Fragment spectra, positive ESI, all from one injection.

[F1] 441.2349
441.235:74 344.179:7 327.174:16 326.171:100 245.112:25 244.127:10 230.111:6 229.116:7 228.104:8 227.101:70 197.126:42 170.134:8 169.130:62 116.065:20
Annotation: C20H33N4O7+; most likely C20H32N4O7 as [M+H]+. No structure assigned. (p = 0.97). RT = 76 s.
Peak formulas, by exact mass: 227.101 = C10H15N2O4+; 244.127 = C10H18N3O4+; 245.112 = C10H17N2O5+; 326.171 = C15H24N3O5+; 344.179 = C15H26N3O6+ loss of C5H7NO; 441.235 = precursor
Chance of each structure for C20H32N4O7 [M+H]+: CC(C)C(NC(=O)C1CCCN1)C(=O)NC(CCC(=O)O)C(=O)N1CCCC1C(=O)O (in silico) 0.14; not listed 0.86

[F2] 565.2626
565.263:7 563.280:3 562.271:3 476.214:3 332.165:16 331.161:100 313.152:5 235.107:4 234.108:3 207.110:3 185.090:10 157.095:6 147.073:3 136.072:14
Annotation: C25H37N6O9+; most likely C25H36N6O9 as [M+H]+. No structure assigned. Likely class: Polypeptides. (p = 0.99). RT = 80 s.
Peak formulas, by exact mass: 136.072 = C3H10N3O3+; 235.107 = C12H15N2O3+; 331.161 = C13H23N4O6+; 565.263 = precursor
Chance of each structure for C25H36N6O9 [M+H]+: CC(N)C(=O)NC(Cc1ccc(O)cc1)C(=O)N1CCCC1C(=O)NC(CO)C(=O)NCC(=O)NC(C)C(=O)O (in silico) 0.10; CC(NC(=O)CNC(=O)C(CO)NC(=O)C1CCCN1C(=O)C(C)NC(=O)C(N)Cc1ccc(O)cc1)C(=O)O (in silico) 0.03; not listed 0.87

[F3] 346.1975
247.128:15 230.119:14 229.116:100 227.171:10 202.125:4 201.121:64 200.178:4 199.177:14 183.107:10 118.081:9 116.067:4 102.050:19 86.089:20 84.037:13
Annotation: C15H28N3O6+; most likely C15H27N3O6 as [M+H]+. No structure assigned. (p = 0.90). RT = 88 s.
Peak formulas, by exact mass: 201.121 = C9H17N2O3+; 229.116 = C10H17N2O4+; 247.128 = C10H19N2O5+ loss of C5H9NO
Chance of each structure for C15H27N3O6 [M+H]+: Val-Glu-Val, CC(C)C(N)C(=O)NC(CCC(=O)O)C(=O)NC(C(=O)O)C(C)C 0.08; Glu-Val-Val, CC(C)C(NC(=O)C(NC(=O)C(N)CCC(=O)O)C(C)C)C(=O)O 0.03; not listed 0.89

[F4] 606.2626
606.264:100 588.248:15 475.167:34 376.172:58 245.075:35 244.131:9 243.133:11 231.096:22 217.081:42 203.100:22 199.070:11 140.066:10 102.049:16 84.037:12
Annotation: C24H40N5O13+; most likely C24H39N5O13 as [M+H]+. No structure assigned. (p = 0.95). RT = 99 s.
Peak formulas, by exact mass: 199.070 = C8H11N2O4+; 217.081 = C8H13N2O5+; 231.096 = C9H15N2O5+; 243.133 = C11H19N2O4+; 245.075 = C9H13N2O6+; 588.248 = C24H38N5O12+ loss of H2O; 606.264 = precursor

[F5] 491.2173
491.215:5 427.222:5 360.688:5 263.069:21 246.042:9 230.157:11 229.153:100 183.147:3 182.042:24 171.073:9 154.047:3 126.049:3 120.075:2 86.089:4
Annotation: C20H35N4O8S+; most likely C20H34N4O8S as [M+H]+. No structure assigned. Likely class: Polypeptides. (p = 0.95). RT = 100 s.
Peak formulas, by exact mass: 229.153 = C11H21N2O3+; 246.042 = C9H12NO5S+; 491.215 = precursor

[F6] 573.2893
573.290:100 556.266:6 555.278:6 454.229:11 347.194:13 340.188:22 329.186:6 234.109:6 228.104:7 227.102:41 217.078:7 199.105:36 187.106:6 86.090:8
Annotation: C28H36F3N8O2+ fits the precursor and fragments; [M+H]+ of C28H35F3N8O2. Structure not assigned. RT = 104 s.
Peak formulas, by exact mass: 227.102 = C11H11N6+; 555.278 = C28H34F3N8O+ loss of H2O; 556.266 = C28H33F3N7O2+ loss of NH3; 573.290 = precursor

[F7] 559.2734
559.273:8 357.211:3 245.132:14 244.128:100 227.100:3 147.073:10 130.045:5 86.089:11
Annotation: C23H39N6O10+; most likely C23H38N6O10 as [M+H]+. No structure assigned. Likely class: Polypeptides. (p = 0.95). RT = 107 s.
Peak formulas, by exact mass: 244.128 = C10H18N3O4+; 559.273 = precursor

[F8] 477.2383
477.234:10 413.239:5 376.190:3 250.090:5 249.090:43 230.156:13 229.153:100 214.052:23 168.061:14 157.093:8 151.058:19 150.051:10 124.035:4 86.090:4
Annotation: C20H37N4O7S+; most likely C20H36N4O7S as [M+H]+. No structure assigned. Likely class: Polypeptides. (p = 0.91). RT = 110 s.
Peak formulas, by exact mass: 150.051 = C3H8N3O4+; 168.061 = C3H10N3O5+; 214.052 = C9H12NO3S+; 229.153 = C11H21N2O3+; 477.234 = precursor
Chance of each structure for C20H36N4O7S [M+H]+: CCC(C)C(NC(=O)C1CCCN1C(=O)C(CCS(C)=O)NC(=O)C(N)C(C)O)C(=O)O (in silico) 0.08; CC(C)CC(NC(=O)C1CCCN1C(=O)C(CCS(C)=O)NC(=O)C(N)C(C)O)C(=O)O (in silico) 0.03; not listed 0.89

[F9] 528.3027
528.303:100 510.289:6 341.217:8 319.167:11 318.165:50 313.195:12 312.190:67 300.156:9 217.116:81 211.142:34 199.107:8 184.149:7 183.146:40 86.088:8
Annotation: C24H42N5O8+; most likely C24H41N5O8 as [M+H]+. No structure assigned. Likely class: Polypeptides. (p = 0.96). RT = 116 s.
Peak formulas, by exact mass: 199.107 = C9H15N2O3+; 312.190 = C15H26N3O4+; 318.165 = C13H24N3O6+; 510.289 = C24H40N5O7+ loss of H2O; 528.303 = precursor
Chance of each structure for C24H41N5O8 [M+H]+: CC(C)CC(NC(=O)C1CCCN1)C(=O)NC(C(=O)N1CCCC1C(=O)NC(C(=O)O)C(C)O)C(C)O (in silico) 0.13; CCC(C)C(NC(=O)C1CCCN1)C(=O)NC(C(=O)N1CCCC1C(=O)NC(C(=O)O)C(C)O)C(C)O (in silico) 0.05; not listed 0.82

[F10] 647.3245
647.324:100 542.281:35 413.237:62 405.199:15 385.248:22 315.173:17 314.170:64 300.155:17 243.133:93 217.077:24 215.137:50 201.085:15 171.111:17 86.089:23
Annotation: C27H47N6O12+; most likely C27H46N6O12 as [M+H]+. No structure assigned. (p = 0.98). RT = 120 s.
Peak formulas, by exact mass: 300.155 = C13H22N3O5+; 314.170 = C14H24N3O5+; 385.248 = C23H33N2O3+; 542.281 = C24H40N5O9+; 647.324 = precursor

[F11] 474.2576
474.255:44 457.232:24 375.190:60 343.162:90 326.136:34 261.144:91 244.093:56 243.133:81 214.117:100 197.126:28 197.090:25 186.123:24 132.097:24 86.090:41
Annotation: C20H36N5O8+; most likely C20H35N5O8 as [M+H]+. No structure assigned. (p = 0.97). RT = 122 s.
Peak formulas, by exact mass: 186.123 = C8H16N3O2+; 197.126 = C8H15N5O+•; 214.117 = C9H16N3O3+; 243.133 = C11H19N2O4+; 244.093 = C9H14N3O5+; 261.144 = C11H21N2O5+; 474.255 = precursor

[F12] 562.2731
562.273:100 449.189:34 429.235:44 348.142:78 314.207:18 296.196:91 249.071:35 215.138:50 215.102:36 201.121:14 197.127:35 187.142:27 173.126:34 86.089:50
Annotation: C23H40N5O11+; most likely C23H39N5O11 as [M+H]+. No structure assigned. Likely class: Carboxylic acids and derivatives. (p = 0.97). RT = 124 s.
Peak formulas, by exact mass: 215.102 = C9H15N2O4+; 215.138 = C10H19N2O3+; 296.196 = C15H26N3O3+; 314.207 = C15H28N3O4+; 348.142 = C13H22N3O8+; 562.273 = precursor

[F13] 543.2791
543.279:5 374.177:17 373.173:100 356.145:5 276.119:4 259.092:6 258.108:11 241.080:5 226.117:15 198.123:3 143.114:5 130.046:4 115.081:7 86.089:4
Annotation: C23H39N6O9+; most likely C23H38N6O9 as [M+H]+. No structure assigned. (p = 0.98). RT = 126 s.
Peak formulas, by exact mass: 241.080 = C10H13N2O5+; 258.108 = C10H16N3O5+; 356.145 = C15H22N3O7+; 543.279 = precursor
Chance of each structure for C23H38N6O9 [M+H]+: CCC(C)C(NC(=O)CN)C(=O)N1CCCC1C(=O)NC(CCC(N)=O)C(=O)NC(CCC(=O)O)C(=O)O (in silico) 0.12; CC(C)CC(NC(=O)CN)C(=O)N1CCCC1C(=O)NC(CCC(N)=O)C(=O)NC(CCC(=O)O)C(=O)O (in silico) 0.09; not listed 0.79

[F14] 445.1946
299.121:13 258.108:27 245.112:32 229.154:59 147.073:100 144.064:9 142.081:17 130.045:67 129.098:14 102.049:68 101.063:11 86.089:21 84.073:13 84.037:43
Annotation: Unknown. RT = 126 s

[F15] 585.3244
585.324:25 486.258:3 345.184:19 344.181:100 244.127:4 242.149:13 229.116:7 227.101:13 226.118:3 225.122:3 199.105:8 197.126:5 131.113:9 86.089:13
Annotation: C26H45N6O9+; most likely C26H44N6O9 as [M+H]+. No structure assigned. (p = 0.98). RT = 143 s.
Peak formulas, by exact mass: 227.101 = C10H15N2O4+; 242.149 = C11H20N3O3+; 344.181 = C15H26N3O6+; 585.324 = precursor

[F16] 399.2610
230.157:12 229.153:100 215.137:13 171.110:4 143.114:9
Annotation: C19H35N4O5+; most likely C19H34N4O5 as [M+H]+. No structure assigned. Likely class: Polypeptides. (p = 0.97). RT = 144 s.
Peak formulas, by exact mass: 215.137 = C10H19N2O3+; 229.153 = C11H21N2O3+
Chance of each structure for C19H34N4O5 [M+H]+: CCC(C)C(NC(=O)C1CCCN1C(=O)C(NC(=O)C(C)N)C(C)C)C(=O)O 0.10; not listed 0.90

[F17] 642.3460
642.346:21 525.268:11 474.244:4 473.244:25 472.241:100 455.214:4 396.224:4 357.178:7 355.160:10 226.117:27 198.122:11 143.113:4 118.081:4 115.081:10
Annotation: C28H48N7O10+; most likely C28H47N7O10 as [M+H]+. No structure assigned. (p = 0.98). RT = 146 s.
Peak formulas, by exact mass: 226.117 = C10H16N3O3+; 642.346 = precursor

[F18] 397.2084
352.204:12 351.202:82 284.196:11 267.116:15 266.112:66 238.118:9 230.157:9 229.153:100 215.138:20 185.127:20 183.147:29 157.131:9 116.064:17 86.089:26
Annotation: C18H29N4O6+; most likely C18H28N4O6 as [M+H]+. No structure assigned. Likely class: Polypeptides. (p = 0.92). RT = 147 s.
Peak formulas, by exact mass: 185.127 = C9H17N2O2+; 215.138 = C10H19N2O3+; 229.153 = C11H21N2O3+; 238.118 = C11H16N3O3+; 266.112 = C12H16N3O4+; 284.196 = C14H26N3O3+; 351.202 = C17H27N4O4+ loss of CH2O2
Chance of each structure for C18H28N4O6 [M+H]+: CCC(C)C(NC(=O)C1CCCN1C(=O)CNC(=O)C1CCC(=O)N1)C(=O)O (in silico) 0.18; CC(C)CC(NC(=O)C1CCCN1C(=O)CNC(=O)C1CCC(=O)N1)C(=O)O (in silico) 0.05; not listed 0.77

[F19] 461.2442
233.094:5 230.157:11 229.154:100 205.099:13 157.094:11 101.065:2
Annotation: The ion is C20H37N4O6S+. Likely class: Carboxylic acids and derivatives. (p = 0.99). RT = 148 s.
Peak formulas, by exact mass: 205.099 = C8H17N2O2S+; 229.154 = C11H21N2O3+

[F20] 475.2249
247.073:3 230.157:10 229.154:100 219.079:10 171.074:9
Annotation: The ion is C20H35N4O7S+. (p = 1.00). RT = 150 s.
Peak formulas, by exact mass: 229.154 = C11H21N2O3+

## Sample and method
Organism listed for the study: Homo sapiens
Instrument: maXis
Preparation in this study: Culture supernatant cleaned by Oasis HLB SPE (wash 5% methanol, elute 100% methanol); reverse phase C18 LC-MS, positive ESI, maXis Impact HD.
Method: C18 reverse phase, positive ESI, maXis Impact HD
Extract: SPE, 100% methanol elution
Medium: tryptic soy broth
Material: culture supernatant
Setting: aerobic
Study: HMP cultures full set
Tags: bacteria, cultures, gut
